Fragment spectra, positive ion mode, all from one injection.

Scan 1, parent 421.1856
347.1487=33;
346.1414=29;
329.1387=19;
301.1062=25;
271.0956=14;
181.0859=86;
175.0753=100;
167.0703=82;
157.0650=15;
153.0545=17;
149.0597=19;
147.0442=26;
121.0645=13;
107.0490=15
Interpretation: Ion C22H29O8+, likely [M+H]+ of C22H28O8; structure open. tR 3.0 min.
Fragment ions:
- 347.1487 C19H23O6+ (loss of C3H6O2)
- 346.1414 C19H22O6+•
- 329.1387 C19H21O5+ (loss of C3H8O3)
- 301.1062 C17H17O5+
- 271.0956 C16H15O4+
- 181.0859 C10H13O3+
- 175.0753 C11H11O2+
- 167.0703 C9H11O3+
- 157.0650 C11H9O+
- 153.0545 C8H9O3+
- 149.0597 C9H9O2+
- 147.0442 C9H7O2+
- 121.0645 C8H9O+
- 107.0490 C7H7O+

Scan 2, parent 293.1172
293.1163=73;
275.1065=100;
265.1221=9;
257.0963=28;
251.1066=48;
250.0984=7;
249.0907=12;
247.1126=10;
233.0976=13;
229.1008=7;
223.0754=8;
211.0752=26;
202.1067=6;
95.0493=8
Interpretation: The ion is C19H17O3+. tR 2.3 min.
Fragment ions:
- 293.1163 C19H17O3+ precursor
- 275.1065 C19H15O2+ (loss of H2O)
- 265.1221 C18H17O2+ (loss of CO)
- 257.0963 C19H13O+ (loss of 2 H2O)
- 251.1066 C17H15O2+ (loss of C2H2O)
- 249.0907 C17H13O2+ (loss of C2H4O)
- 247.1126 C18H15O+ (loss of CH2O2)
- 229.1008 C18H13+ (loss of CH2O2 + H2O)
- 223.0754 C15H11O2+ (loss of C4H6O)
- 211.0752 C14H11O2+ (loss of C5H6O)
- 95.0493 C6H7O+

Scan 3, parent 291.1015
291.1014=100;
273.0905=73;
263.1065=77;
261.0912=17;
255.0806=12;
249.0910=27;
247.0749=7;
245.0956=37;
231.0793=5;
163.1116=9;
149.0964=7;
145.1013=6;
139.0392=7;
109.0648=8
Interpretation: The ion is C19H15O3+. tR 2.8 min.
Fragment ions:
- 291.1014 C19H15O3+ precursor
- 273.0905 C19H13O2+ (loss of H2O)
- 263.1065 C18H15O2+ (loss of CO)
- 261.0912 C18H13O2+ (loss of CH2O)
- 255.0806 C19H11O+ (loss of 2 H2O)
- 249.0910 C17H13O2+ (loss of C2H2O)
- 247.0749 C17H11O2+ (loss of C2H4O)
- 245.0956 C18H13O+ (loss of CH2O2)
- 139.0392 C7H7O3+
- 109.0648 C7H9O+

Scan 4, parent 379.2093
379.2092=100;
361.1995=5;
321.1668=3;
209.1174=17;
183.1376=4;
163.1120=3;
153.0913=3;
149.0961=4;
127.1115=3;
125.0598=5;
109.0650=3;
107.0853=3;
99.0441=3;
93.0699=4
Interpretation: The ion is C19H32NaO6+. Another ion of the same compound would help confirm this. tR 3.6 min.
Fragment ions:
- 379.2092 C19H32NaO6+ precursor
- 361.1995 C19H30NaO5+ (loss of H2O)
- 321.1668 C16H26NaO5+ (loss of C3H6O)
- 209.1174 C12H17O3+
- 183.1376 C11H19O2+
- 163.1120 C11H15O+
- 153.0913 C9H13O2+
- 149.0961 C10H13O+
- 127.1115 C8H15O+
- 125.0598 C7H9O2+
- 109.0650 C7H9O+
- 107.0853 C8H11+
- 99.0441 C5H7O2+
- 93.0699 C7H9+

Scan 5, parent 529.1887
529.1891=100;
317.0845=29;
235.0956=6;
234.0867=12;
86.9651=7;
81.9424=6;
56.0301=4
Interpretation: Ion C22H34NaO13+, likely [M+Na]+ of C22H34O13; structure open. Likely class: Organooxygen compounds. tR 2.2 min.
Fragment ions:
- 529.1891 C22H34NaO13+ precursor
- 317.0845 C11H18NaO9+
- 235.0956 C13H15O4+
- 234.0867 C11H15NaO4+•

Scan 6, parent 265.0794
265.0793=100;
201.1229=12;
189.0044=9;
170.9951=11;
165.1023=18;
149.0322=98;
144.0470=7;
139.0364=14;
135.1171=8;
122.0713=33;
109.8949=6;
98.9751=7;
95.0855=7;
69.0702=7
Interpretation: Ion C10H14N2NaO5+, likely [M+Na]+ of C10H14N2O5; structure open. Likely class: Pyrimidine nucleosides. tR 0.5 min.
Fragment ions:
- 265.0793 C10H14N2NaO5+ precursor
- 149.0322 C5H6N2NaO2+
- 139.0364 C5H8NaO3+
- 95.0855 C7H11+
- 69.0702 C5H9+
Possible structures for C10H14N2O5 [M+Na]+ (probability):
- Thymidine, Cc1cn(C2CC(O)C(CO)O2)c(=O)[nH]c1=O 0.49
- Cc1cn(C2OCC(O)C2CO)c(=O)nc1O 0.07
- 5-Methyl-3-deoxyuridine, Cc1cn(C2OC(CO)CC2O)c(=O)[nH]c1=O 0.03
- something else 0.41

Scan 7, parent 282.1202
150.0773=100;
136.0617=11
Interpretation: The ion is C11H16N5O4+. tR 0.5 min.
Fragment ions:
- 150.0773 C6H8N5+
- 136.0617 C5H6N5+

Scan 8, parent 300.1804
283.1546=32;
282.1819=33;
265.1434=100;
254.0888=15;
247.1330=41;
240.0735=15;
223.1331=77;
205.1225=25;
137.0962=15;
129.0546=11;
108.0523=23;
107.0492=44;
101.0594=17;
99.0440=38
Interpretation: The ion is C15H26NO5+. tR 3.6 min.
Fragment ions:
- 283.1546 C15H23O5+ (loss of NH3)
- 265.1434 C15H21O4+ (loss of H2O + NH3)
- 247.1330 C15H19O3+ (loss of 2 H2O + NH3)
- 223.1331 C13H19O3+ (loss of C2H7NO2)
- 205.1225 C13H17O2+ (loss of C2H9NO3)
- 137.0962 C9H13O+
- 129.0546 C6H9O3+
- 107.0492 C7H7O+
- 101.0594 C5H9O2+
- 99.0440 C5H7O2+

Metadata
Source given for the study: environmental samples
MS platform: Q Exactive
Method: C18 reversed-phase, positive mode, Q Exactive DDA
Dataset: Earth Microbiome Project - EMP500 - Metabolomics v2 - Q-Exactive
